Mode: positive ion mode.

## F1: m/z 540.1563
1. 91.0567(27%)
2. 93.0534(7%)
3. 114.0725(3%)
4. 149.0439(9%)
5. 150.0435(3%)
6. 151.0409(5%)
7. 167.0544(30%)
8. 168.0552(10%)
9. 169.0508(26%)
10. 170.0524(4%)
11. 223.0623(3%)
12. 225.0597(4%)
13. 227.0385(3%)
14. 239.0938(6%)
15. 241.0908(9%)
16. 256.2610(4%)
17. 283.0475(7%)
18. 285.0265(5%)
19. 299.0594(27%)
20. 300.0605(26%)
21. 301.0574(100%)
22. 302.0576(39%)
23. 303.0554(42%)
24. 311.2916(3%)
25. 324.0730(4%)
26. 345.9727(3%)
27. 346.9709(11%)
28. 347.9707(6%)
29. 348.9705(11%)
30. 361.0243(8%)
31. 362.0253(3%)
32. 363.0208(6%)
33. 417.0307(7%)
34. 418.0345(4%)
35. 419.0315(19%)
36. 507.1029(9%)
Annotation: No confident match or formula. RT 11.9 min.

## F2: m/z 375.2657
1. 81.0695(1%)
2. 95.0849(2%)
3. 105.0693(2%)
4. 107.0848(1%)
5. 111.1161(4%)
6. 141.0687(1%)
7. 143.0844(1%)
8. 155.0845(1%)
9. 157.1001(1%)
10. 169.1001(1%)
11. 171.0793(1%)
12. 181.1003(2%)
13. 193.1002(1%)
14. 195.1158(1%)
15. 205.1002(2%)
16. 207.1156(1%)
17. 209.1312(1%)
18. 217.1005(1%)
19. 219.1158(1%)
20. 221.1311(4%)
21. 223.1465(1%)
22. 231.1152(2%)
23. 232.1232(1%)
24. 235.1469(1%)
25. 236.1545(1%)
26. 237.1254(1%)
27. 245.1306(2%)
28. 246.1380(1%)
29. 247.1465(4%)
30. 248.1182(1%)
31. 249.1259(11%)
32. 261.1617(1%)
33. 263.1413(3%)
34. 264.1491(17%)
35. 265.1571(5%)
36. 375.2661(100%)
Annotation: Ion formula probably C27H35O+. RT 12.0 min.
Peaks:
  375.2661 = C27H35O+ precursor
  265.1571 = C19H21O+ (C8H14 lost)
  264.1491 = C19H20O+•
  263.1413 = C19H19O+ (C8H16 lost)
  249.1259 = C18H17O+ (C9H18 lost)
  247.1465 = C19H19+ (C8H16O lost)
  245.1306 = C19H17+ (C8H18O lost)
  237.1254 = C17H17O+ (C10H18 lost)
  235.1469 = C18H19+ (C9H16O lost)
  231.1152 = C18H15+ (C9H20O lost)
  223.1465 = C17H19+ (C10H16O lost)
  221.1311 = C17H17+ (C10H18O lost)
  219.1158 = C17H15+ (C10H20O lost)
  209.1312 = C16H17+ (C11H18O lost)
  207.1156 = C16H15+ (C11H20O lost)
  205.1002 = C16H13+ (C11H22O lost)
  195.1158 = C15H15+ (C12H20O lost)
  193.1002 = C15H13+ (C12H22O lost)
  181.1003 = C14H13+ (C13H22O lost)
  155.0845 = C12H11+
  143.0844 = C11H11+
  141.0687 = C11H9+
  111.1161 = C8H15+
  105.0693 = C8H9+
  95.0849 = C7H11+
  81.0695 = C6H9+

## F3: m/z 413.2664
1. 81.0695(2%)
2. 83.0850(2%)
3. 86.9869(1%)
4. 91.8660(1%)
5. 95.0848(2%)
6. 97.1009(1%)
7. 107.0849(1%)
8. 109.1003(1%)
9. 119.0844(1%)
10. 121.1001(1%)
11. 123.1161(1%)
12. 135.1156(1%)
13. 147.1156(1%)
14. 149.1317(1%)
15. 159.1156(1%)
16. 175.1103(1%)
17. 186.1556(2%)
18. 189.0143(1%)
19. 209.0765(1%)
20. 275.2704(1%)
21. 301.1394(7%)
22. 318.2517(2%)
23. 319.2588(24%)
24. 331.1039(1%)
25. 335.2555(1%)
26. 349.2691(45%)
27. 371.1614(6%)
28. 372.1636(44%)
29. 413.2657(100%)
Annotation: Unknown. RT 11.6 min.

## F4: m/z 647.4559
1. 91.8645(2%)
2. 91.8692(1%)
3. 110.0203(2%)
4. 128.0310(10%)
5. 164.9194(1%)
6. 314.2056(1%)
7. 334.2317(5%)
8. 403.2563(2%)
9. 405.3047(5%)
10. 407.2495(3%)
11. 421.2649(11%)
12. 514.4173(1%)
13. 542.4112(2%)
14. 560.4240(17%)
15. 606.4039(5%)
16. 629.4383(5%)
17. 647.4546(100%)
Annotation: Ion C35H64N2NaO7+, likely [M+Na]+ of C35H64N2O7; structure open. Class: Carboxylic acids and derivatives. RT 12.4 min.
Peaks:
  647.4546 = C35H64N2NaO7+ precursor
  560.4240 = C32H59NNaO5+ (C3H5NO2 lost)
  421.2649 = C21H38N2NaO5+
  407.2495 = C20H36N2NaO5+
  128.0310 = C3H7NNaO3+
  110.0203 = C3H5NNaO2+
Structure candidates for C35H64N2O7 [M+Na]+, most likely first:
  0.22 CCCCC=CCCCCCCCC(=O)OC(CCCCCCCC)CCCCCCC(=O)NCC(=O)NC(CO)C(=O)O
  0.09 CC(C)CCCCCCCC=CCCC(=O)OC(CCCCCCCCCC(C)C)CC(=O)NCC(=O)NC(CO)C(=O)O (in silico)
  0.05 CCCCCC=CCCCCCCCC(=O)OC(CCCCCCC)CCCCCCC(=O)NCC(=O)NC(CO)C(=O)O
  0.64 other

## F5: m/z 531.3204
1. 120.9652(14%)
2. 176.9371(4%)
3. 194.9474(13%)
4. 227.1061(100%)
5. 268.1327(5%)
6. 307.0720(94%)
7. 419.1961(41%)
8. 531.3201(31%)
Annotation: Not annotated. RT 12.5 min.

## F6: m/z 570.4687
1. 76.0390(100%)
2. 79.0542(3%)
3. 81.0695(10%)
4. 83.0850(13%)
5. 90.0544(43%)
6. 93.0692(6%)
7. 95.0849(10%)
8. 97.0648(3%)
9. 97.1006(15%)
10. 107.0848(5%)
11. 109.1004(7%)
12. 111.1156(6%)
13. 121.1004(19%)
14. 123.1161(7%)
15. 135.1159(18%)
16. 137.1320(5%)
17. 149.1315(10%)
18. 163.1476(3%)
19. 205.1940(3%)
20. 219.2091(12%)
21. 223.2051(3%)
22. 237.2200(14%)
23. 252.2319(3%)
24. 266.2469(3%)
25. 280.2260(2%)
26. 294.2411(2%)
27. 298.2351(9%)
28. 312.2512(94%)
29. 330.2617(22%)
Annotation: Composition C33H64NO6+; not identified further. Class: Carboxylic acids and derivatives. RT 12.6 min.
Peaks:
  330.2617 = C18H36NO4+
  312.2512 = C18H34NO3+
  298.2351 = C17H32NO3+
  237.2200 = C16H29O+
  219.2091 = C16H27+
  149.1315 = C11H17+
  137.1320 = C10H17+
  135.1159 = C10H15+
  123.1161 = C9H15+
  121.1004 = C9H13+
  111.1156 = C8H15+
  109.1004 = C8H13+
  107.0848 = C8H11+
  97.1006 = C7H13+
  95.0849 = C7H11+
  93.0692 = C7H9+
  90.0544 = C3H8NO2+
  83.0850 = C6H11+
  81.0695 = C6H9+
  76.0390 = C2H6NO2+

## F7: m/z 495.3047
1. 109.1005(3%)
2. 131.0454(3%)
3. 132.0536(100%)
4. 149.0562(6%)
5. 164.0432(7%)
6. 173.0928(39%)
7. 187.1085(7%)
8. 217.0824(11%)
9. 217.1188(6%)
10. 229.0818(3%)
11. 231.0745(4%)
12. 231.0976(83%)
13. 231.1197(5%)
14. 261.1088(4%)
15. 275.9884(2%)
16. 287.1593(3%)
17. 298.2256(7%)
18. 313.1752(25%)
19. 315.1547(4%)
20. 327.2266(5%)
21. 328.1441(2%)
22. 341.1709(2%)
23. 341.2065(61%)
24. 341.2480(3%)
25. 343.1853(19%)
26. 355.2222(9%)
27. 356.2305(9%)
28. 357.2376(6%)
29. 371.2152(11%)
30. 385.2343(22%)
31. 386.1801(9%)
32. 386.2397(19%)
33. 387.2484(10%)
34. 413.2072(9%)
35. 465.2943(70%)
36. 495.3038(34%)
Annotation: Ion C29H44NaO5+, likely [M+Na]+ of C29H44O5; structure open. RT 11.6 min.
Peaks:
  495.3038 = C29H44NaO5+ precursor
  465.2943 = C28H42NaO4+ (CH2O lost)
  387.2484 = C22H36NaO4+ (C7H8O lost)
  386.2397 = C22H35NaO4+•
  385.2343 = C24H33O4+ (C5H11NaO lost)
  357.2376 = C21H34NaO3+ (C8H10O2 lost)
  355.2222 = C21H32NaO3+ (C8H12O2 lost)
  343.1853 = C19H28NaO4+ (C10H16O lost)
  341.2065 = C20H30NaO3+ (C9H14O2 lost)
  327.2266 = C20H32NaO2+ (C9H12O3 lost)
  313.1752 = C18H26NaO3+ (C11H18O2 lost)
  261.1088 = C13H18NaO4+
  231.1197 = C9H20NaO5+
  231.0976 = C12H16NaO3+
  217.1188 = C12H18NaO2+
  217.0824 = C11H14NaO3+
  187.1085 = C11H16NaO+
  173.0928 = C10H14NaO+
  149.0562 = C7H10NaO2+

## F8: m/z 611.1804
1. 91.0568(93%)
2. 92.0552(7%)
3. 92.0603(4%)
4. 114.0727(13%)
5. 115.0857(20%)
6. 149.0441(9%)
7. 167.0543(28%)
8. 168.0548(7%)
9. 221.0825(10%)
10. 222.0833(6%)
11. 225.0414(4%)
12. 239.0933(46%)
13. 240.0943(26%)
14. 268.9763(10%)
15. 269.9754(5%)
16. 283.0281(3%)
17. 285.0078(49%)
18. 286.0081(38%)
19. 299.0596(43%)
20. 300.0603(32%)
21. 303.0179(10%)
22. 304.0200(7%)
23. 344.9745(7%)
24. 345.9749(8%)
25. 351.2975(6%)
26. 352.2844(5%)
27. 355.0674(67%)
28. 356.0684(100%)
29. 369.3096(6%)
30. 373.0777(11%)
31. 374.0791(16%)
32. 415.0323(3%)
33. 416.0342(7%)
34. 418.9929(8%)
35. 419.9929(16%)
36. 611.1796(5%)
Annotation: Unassigned. RT 11.7 min.

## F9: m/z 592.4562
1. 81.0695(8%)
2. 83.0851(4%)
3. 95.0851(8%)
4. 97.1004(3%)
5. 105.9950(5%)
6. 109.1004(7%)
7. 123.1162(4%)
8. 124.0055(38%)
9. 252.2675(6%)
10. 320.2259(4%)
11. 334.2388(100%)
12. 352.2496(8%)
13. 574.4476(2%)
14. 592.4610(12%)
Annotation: Ion C32H66NO6S+, likely [M+H]+ of C32H65NO6S; structure open. Class: Fatty Acyls. RT 11.9 min.
Peaks:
  592.4610 = C32H66NO6S+ precursor
  352.2496 = C17H38NO4S+
  334.2388 = C17H36NO3S+
  252.2675 = C17H34N+
  124.0055 = C2H6NO3S+
  109.1004 = C8H13+
  105.9950 = C2H4NO2S+
  95.0851 = C7H11+
  83.0851 = C6H11+
  81.0695 = C6H9+
Structure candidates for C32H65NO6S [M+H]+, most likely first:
  0.17 CC(C)CCCCCCCCCCCC(O)C(CS(=O)(=O)O)NC(=O)C(O)CCCCCCCCCCC(C)C
  0.03 CCCCCCCCCCCCCCC(O)C(CS(=O)(=O)O)NC(=O)C(O)CCCCCCCCCCCCC
  0.80 other

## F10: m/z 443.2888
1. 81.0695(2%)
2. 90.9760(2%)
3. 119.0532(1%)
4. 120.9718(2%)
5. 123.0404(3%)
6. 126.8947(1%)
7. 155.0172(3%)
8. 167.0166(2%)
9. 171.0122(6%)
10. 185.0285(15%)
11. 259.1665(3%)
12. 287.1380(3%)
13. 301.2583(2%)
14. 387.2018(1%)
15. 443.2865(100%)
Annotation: Unassigned. RT 12.3 min.

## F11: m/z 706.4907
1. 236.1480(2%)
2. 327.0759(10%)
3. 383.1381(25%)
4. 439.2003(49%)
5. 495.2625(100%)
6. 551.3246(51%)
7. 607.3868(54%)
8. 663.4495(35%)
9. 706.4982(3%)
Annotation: No annotation. RT 12.3 min.

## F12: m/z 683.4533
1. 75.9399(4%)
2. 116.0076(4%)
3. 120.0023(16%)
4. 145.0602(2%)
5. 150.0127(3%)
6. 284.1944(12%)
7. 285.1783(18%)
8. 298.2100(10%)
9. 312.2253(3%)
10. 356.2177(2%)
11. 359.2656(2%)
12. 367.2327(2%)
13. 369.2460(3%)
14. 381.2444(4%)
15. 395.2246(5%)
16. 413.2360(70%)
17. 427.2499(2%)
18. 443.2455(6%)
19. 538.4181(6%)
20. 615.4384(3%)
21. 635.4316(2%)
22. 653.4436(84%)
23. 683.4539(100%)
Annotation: Unknown. RT 12.6 min.

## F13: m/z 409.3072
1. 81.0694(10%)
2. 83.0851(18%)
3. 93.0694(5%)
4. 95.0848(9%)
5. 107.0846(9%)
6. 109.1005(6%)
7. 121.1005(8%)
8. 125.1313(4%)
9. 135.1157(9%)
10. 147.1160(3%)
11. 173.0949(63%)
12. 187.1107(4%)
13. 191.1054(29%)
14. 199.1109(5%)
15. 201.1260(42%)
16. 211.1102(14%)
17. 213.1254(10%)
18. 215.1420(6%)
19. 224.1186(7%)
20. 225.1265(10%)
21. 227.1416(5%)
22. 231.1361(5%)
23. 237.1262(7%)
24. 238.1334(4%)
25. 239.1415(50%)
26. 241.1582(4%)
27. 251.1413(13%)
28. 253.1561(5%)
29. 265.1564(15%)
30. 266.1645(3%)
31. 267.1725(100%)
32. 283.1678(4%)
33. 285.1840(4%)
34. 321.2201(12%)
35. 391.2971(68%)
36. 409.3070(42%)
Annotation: Composition C28H41O2+; not identified further. RT 11.6 min.
Peaks:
  409.3070 = C28H41O2+ precursor
  391.2971 = C28H39O+ (H2O lost)
  321.2201 = C23H29O+ (C5H12O lost)
  285.1840 = C19H25O2+ (C9H16 lost)
  267.1725 = C19H23O+ (C9H18O lost)
  265.1564 = C19H21O+ (C9H20O lost)
  253.1561 = C18H21O+ (C10H20O lost)
  251.1413 = C18H19O+ (C10H22O lost)
  239.1415 = C17H19O+ (C11H22O lost)
  237.1262 = C17H17O+ (C11H24O lost)
  231.1361 = C15H19O2+ (C13H22 lost)
  227.1416 = C16H19O+ (C12H22O lost)
  225.1265 = C16H17O+ (C12H24O lost)
  215.1420 = C15H19O+ (C13H22O lost)
  213.1254 = C15H17O+ (C13H24O lost)
  211.1102 = C15H15O+ (C13H26O lost)
  201.1260 = C14H17O+
  199.1109 = C14H15O+
  191.1054 = C12H15O2+
  187.1107 = C13H15O+
  173.0949 = C12H13O+
  135.1157 = C10H15+
  125.1313 = C9H17+
  121.1005 = C9H13+
  109.1005 = C8H13+
  107.0846 = C8H11+
  95.0848 = C7H11+
  93.0694 = C7H9+
  83.0851 = C6H11+
  81.0694 = C6H9+

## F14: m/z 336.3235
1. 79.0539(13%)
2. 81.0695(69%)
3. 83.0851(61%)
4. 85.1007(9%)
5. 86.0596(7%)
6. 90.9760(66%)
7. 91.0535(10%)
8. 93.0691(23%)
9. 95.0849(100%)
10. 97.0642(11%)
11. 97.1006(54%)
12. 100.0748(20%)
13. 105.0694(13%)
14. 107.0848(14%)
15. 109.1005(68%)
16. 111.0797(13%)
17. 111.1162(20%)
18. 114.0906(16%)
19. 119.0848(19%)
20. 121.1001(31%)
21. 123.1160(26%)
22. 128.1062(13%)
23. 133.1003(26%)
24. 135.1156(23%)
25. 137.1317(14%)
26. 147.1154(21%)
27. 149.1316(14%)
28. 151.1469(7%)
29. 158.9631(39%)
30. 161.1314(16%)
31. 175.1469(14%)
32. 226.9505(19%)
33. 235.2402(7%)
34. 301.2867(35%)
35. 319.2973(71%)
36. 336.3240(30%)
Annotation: Ion C22H42NO+, likely [M+H]+ of C22H41NO; structure open. RT 11.8 min.
Peaks:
  336.3240 = C22H42NO+ precursor
  319.2973 = C22H39O+ (NH3 lost)
  301.2867 = C22H37+ (H2O + NH3 lost)
  235.2402 = C17H31+ (C5H11NO lost)
  175.1469 = C13H19+ (C9H23NO lost)
  161.1314 = C12H17+ (C10H25NO lost)
  151.1469 = C11H19+ (C11H23NO lost)
  149.1316 = C11H17+ (C11H25NO lost)
  147.1154 = C11H15+ (C11H27NO lost)
  137.1317 = C10H17+ (C12H25NO lost)
  135.1156 = C10H15+
  133.1003 = C10H13+
  128.1062 = C7H14NO+
  123.1160 = C9H15+
  121.1001 = C9H13+
  119.0848 = C9H11+
  114.0906 = C6H12NO+
  111.1162 = C8H15+
  111.0797 = C7H11O+
  109.1005 = C8H13+
  107.0848 = C8H11+
  105.0694 = C8H9+
  100.0748 = C5H10NO+
  97.1006 = C7H13+
  97.0642 = C6H9O+
  95.0849 = C7H11+
  93.0691 = C7H9+
  91.0535 = C7H7+
  86.0596 = C4H8NO+
  85.1007 = C6H13+
  83.0851 = C6H11+
  81.0695 = C6H9+
  79.0539 = C6H7+

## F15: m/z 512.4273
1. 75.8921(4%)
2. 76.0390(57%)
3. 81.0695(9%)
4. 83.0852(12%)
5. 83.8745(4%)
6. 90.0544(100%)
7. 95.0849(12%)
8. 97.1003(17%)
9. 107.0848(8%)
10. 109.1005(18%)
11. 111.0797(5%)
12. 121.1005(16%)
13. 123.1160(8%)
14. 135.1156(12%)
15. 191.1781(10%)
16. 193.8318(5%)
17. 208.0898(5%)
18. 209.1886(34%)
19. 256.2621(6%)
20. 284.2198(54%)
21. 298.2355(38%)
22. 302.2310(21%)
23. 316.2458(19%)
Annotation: Composition C30H58NO5+; not identified further. Class: Carboxylic acids and derivatives. RT 12.6 min.
Peaks:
  316.2458 = C17H34NO4+ (C13H24O lost)
  302.2310 = C16H32NO4+
  298.2355 = C17H32NO3+
  284.2198 = C16H30NO3+
  256.2621 = C16H34NO+
  209.1886 = C14H25O+
  191.1781 = C14H23+
  135.1156 = C10H15+
  123.1160 = C9H15+
  121.1005 = C9H13+
  111.0797 = C7H11O+
  109.1005 = C8H13+
  107.0848 = C8H11+
  97.1003 = C7H13+
  95.0849 = C7H11+
  90.0544 = C3H8NO2+
  83.0852 = C6H11+
  81.0695 = C6H9+
  76.0390 = C2H6NO2+

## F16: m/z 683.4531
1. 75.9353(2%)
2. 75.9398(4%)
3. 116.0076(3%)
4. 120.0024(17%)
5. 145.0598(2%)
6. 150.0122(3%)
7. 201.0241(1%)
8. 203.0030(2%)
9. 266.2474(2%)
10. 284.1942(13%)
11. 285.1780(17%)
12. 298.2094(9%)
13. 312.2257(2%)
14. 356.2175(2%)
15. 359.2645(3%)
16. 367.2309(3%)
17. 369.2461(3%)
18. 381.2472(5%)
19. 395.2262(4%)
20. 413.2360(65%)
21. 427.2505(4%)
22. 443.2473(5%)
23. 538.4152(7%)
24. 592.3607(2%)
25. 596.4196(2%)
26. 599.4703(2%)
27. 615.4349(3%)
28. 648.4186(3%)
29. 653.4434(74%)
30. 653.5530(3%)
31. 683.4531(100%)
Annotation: Unassigned. RT 12.5 min.

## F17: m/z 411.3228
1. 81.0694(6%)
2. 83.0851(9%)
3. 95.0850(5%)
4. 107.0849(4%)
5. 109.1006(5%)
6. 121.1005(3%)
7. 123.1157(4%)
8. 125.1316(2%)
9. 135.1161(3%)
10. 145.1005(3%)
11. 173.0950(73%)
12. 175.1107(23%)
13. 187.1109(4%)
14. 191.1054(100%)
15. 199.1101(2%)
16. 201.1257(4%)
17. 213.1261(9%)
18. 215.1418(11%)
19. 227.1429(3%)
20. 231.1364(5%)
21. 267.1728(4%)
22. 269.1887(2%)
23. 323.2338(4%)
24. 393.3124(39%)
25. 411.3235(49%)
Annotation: Composition C28H43O2+; not identified further. Class: Steroids and steroid derivatives. RT 11.5 min.
Peaks:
  411.3235 = C28H43O2+ precursor
  393.3124 = C28H41O+ (H2O lost)
  231.1364 = C15H19O2+ (C13H24 lost)
  215.1418 = C15H19O+ (C13H24O lost)
  213.1261 = C15H17O+ (C13H26O lost)
  201.1257 = C14H17O+
  191.1054 = C12H15O2+
  187.1109 = C13H15O+
  175.1107 = C12H15O+
  173.0950 = C12H13O+
  109.1006 = C8H13+
  95.0850 = C7H11+
  83.0851 = C6H11+
  81.0694 = C6H9+

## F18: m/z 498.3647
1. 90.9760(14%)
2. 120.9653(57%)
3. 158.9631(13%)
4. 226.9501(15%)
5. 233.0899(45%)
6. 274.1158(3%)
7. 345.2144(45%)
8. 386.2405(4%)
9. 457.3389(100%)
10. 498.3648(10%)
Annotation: Composition C26H54NNaO4P+; not identified further. Another ion of the same compound would help confirm this. RT 12.6 min.
Peaks:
  498.3648 = C26H54NNaO4P+ precursor
  457.3389 = C24H51NaO4P+ (C2H3N lost)
  345.2144 = C16H35NaO4P+ (C10H19N lost)
  233.0899 = C8H19NaO4P+

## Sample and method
Source given for the study: environmental samples
Instrument: Q Exactive
Extract: PPL solid-phase extraction
Material: seawater dissolved organic matter
Setting: BEAST 2018 mesocosm experiment
Bloom: 3
Dataset: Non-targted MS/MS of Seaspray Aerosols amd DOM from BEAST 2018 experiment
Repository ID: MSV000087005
